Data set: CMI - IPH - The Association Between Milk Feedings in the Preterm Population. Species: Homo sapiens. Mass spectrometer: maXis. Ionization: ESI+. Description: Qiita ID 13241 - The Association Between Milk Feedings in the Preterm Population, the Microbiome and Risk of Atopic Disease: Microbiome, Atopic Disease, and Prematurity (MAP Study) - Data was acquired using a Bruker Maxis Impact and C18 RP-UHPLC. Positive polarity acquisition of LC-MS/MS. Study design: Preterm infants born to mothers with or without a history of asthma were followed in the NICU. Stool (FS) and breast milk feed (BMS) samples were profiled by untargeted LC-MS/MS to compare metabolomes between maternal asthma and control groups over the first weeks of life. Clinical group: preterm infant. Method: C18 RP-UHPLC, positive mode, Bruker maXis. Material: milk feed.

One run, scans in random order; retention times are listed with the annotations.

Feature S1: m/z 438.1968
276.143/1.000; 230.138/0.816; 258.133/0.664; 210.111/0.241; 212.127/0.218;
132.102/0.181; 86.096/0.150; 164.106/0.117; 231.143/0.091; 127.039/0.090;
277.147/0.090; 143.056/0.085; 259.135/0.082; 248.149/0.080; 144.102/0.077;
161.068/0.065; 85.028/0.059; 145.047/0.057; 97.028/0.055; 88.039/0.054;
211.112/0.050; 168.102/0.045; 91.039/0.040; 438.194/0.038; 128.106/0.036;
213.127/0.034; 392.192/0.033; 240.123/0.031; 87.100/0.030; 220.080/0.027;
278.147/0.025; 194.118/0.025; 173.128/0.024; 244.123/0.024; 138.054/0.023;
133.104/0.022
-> The ion is C18H32NO11+. Retention time: 0.38 min.
Peaks:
- m/z 85.028 C4H5O2+
- m/z 86.096 C5H12N+
- m/z 88.039 C3H6NO2+
- m/z 97.028 C5H5O2+
- m/z 127.039 C6H7O3+
- m/z 132.102 C6H14NO2+
- m/z 144.102 C7H14NO2+
- m/z 164.106 C10H14NO+
- m/z 168.102 C9H14NO2+
- m/z 210.111 C11H16NO3+
- m/z 212.127 C11H18NO3+
- m/z 230.138 C11H20NO4+
- m/z 248.149 C11H22NO5+
- m/z 258.133 C12H20NO5+
- m/z 276.143 C12H22NO6+
- m/z 438.194 C18H32NO11+ precursor
Ranked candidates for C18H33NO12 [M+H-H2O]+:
- CC(C)CC(NCC1(O)OC(CO)C(OC2OC(CO)C(O)C(O)C2O)C1O)C(=O)O (0.10)
- CC(C)CC(NCC1(O)OCC(O)C(OC2OC(CO)C(O)C(O)C2O)C1O)C(=O)O (0.04)
- something else (0.86)

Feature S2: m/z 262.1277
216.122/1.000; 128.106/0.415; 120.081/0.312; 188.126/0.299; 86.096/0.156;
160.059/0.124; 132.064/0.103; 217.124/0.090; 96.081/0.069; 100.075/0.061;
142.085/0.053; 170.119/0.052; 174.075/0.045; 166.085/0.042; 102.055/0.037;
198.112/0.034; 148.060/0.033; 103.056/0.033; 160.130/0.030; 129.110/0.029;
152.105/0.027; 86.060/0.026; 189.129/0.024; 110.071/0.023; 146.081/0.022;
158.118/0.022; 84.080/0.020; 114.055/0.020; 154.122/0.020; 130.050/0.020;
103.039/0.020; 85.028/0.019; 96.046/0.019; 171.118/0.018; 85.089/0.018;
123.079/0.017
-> Likely formula C11H19NO6 ([M+H]+, ion C11H20NO6+). Likely class: Carboxylic acids and derivatives. Retention time: 0.57 min.
Peaks:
- m/z 86.096 C5H12N+
- m/z 96.081 C6H10N+
- m/z 100.075 C5H10NO+
- m/z 120.081 C8H10N+
- m/z 128.106 C7H14NO+
- m/z 132.064 C5H10NO3+
- m/z 142.085 C7H12NO2+
- m/z 166.085 C9H12NO2+ loss of C2H8O4
- m/z 174.075 C7H12NO4+ loss of C4H8O2
- m/z 188.126 C9H18NO3+ loss of C2H2O3
- m/z 216.122 C10H18NO4+ loss of CH2O2

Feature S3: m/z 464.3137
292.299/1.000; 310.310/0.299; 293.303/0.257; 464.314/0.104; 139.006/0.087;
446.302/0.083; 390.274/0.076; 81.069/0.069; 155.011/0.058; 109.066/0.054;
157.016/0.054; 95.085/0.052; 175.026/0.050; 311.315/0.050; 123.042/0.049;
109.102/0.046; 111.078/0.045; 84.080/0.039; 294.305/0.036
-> Likely formula C23H46NO6P ([M+H]+, ion C23H47NO6P+). Likely class: Glycerophospholipids. Retention time: 6.75 min.
Peaks:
- m/z 81.069 C6H9+
- m/z 95.085 C7H11+
- m/z 109.102 C8H13+
- m/z 292.299 C20H38N+
- m/z 310.310 C20H40NO+
- m/z 390.274 C20H41NO4P+ loss of C3H6O2
- m/z 446.302 C23H45NO5P+ loss of H2O
- m/z 464.314 C23H47NO6P+ precursor
Ranked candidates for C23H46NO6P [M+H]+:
- CCCCCC=CCC=CCCCCCCCCNCCOP(=O)(O)OCC(O)CO (in silico) (0.14)
- something else (0.86)

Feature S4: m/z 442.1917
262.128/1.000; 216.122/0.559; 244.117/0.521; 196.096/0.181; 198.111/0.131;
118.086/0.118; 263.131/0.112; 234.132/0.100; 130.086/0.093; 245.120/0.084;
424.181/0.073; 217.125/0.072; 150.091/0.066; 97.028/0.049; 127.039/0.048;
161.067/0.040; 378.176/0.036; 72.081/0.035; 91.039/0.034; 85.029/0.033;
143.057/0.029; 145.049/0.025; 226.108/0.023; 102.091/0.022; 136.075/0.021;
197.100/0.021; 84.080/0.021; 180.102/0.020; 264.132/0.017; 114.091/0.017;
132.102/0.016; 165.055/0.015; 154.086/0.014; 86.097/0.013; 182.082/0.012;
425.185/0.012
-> Likely formula C17H31NO12 ([M+H]+, ion C17H32NO12+). Retention time: 0.32 min.
Peaks:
- m/z 97.028 C5H5O2+
- m/z 118.086 C5H12NO2+
- m/z 127.039 C6H7O3+
- m/z 130.086 C6H12NO2+
- m/z 150.091 C9H12NO+
- m/z 196.096 C10H14NO3+
- m/z 198.111 C10H16NO3+
- m/z 216.122 C10H18NO4+
- m/z 234.132 C10H20NO5+
- m/z 244.117 C11H18NO5+
- m/z 262.128 C11H20NO6+
- m/z 424.181 C17H30NO11+ loss of H2O

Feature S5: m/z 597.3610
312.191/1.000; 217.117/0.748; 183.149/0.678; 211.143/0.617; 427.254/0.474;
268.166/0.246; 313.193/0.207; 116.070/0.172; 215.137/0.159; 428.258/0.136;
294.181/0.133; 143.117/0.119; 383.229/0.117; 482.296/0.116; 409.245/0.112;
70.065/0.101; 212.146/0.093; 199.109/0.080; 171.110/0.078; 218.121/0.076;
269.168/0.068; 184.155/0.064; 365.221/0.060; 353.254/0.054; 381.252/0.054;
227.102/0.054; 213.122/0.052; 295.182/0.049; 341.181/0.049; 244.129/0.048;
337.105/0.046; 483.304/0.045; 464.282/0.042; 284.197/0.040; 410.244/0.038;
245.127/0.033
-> Likely formula C28H48N6O8 ([M+H]+, ion C28H49N6O8+). Likely class: Polypeptides. Retention time: 3.05 min.
Peaks:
- m/z 70.065 C4H8N+
- m/z 116.070 C5H10NO2+
- m/z 143.117 C7H15N2O+
- m/z 183.149 C10H19N2O+
- m/z 211.143 C11H19N2O2+
- m/z 244.129 C10H18N3O4+
- m/z 294.181 C15H24N3O3+
- m/z 312.191 C15H26N3O4+
- m/z 341.181 C15H25N4O5+
- m/z 383.229 C18H31N4O5+
- m/z 427.254 C20H35N4O6+
- m/z 482.296 C23H40N5O6+

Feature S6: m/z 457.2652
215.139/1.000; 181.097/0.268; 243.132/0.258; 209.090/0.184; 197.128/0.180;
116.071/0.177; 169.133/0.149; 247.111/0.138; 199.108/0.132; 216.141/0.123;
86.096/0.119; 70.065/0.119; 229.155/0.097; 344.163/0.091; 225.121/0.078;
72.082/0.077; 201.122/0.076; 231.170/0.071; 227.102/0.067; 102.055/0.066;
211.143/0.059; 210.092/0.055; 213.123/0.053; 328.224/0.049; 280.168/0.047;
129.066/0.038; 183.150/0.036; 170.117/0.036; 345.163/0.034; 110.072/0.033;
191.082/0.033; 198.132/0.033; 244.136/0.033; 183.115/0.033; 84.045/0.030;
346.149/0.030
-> Likely formula C21H36N4O7 ([M+H]+, ion C21H37N4O7+). Retention time: 2.94 min.
Peaks:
- m/z 70.065 C4H8N+
- m/z 86.096 C5H12N+
- m/z 102.055 C4H8NO2+
- m/z 116.071 C5H10NO2+
- m/z 169.133 C9H17N2O+
- m/z 181.097 C9H13N2O2+
- m/z 197.128 C10H17N2O2+
- m/z 199.108 C9H15N2O3+
- m/z 201.122 C9H17N2O3+
- m/z 209.090 C10H13N2O3+
- m/z 211.143 C11H19N2O2+
- m/z 213.123 C10H17N2O3+
- m/z 215.139 C10H19N2O3+
- m/z 225.121 C11H17N2O3+
- m/z 227.102 C10H15N2O4+
- m/z 229.155 C11H21N2O3+
- m/z 231.170 C11H23N2O3+
- m/z 243.132 C11H19N2O4+
- m/z 247.111 C18H15O+
- m/z 280.168 C19H22NO+

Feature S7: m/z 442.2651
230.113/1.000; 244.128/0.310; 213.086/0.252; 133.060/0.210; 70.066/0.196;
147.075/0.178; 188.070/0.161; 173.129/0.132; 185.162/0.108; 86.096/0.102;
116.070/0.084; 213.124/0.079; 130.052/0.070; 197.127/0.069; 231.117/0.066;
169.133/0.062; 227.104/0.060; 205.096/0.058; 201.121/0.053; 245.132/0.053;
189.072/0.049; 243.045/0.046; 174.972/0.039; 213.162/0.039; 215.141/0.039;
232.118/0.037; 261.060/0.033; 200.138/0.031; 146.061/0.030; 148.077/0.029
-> Likely formula C20H35N5O6 ([M+H]+, ion C20H36N5O6+). Retention time: 0.96 min.
Peaks:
- m/z 70.066 C4H8N+
- m/z 86.096 C5H12N+
- m/z 116.070 C5H10NO2+
- m/z 133.060 C4H9N2O3+
- m/z 147.075 C5H11N2O3+
- m/z 169.133 C9H17N2O+
- m/z 173.129 C8H17N2O2+
- m/z 188.070 C11H10NO2+
- m/z 197.127 C10H17N2O2+
- m/z 205.096 C11H13N2O2+
- m/z 213.086 C9H13N2O4+
- m/z 213.124 C10H17N2O3+
- m/z 230.113 C9H16N3O4+
- m/z 244.128 C10H18N3O4+
Ranked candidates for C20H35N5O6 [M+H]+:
- CCC(C)C(N)C(=O)NC(C(=O)N1CCCC1C(=O)NC(CC(N)=O)C(=O)O)C(C)C (in silico) (0.08)
- CC(C)CC(N)C(=O)NC(C(=O)N1CCCC1C(=O)NC(CC(N)=O)C(=O)O)C(C)C (in silico) (0.04)
- something else (0.88)
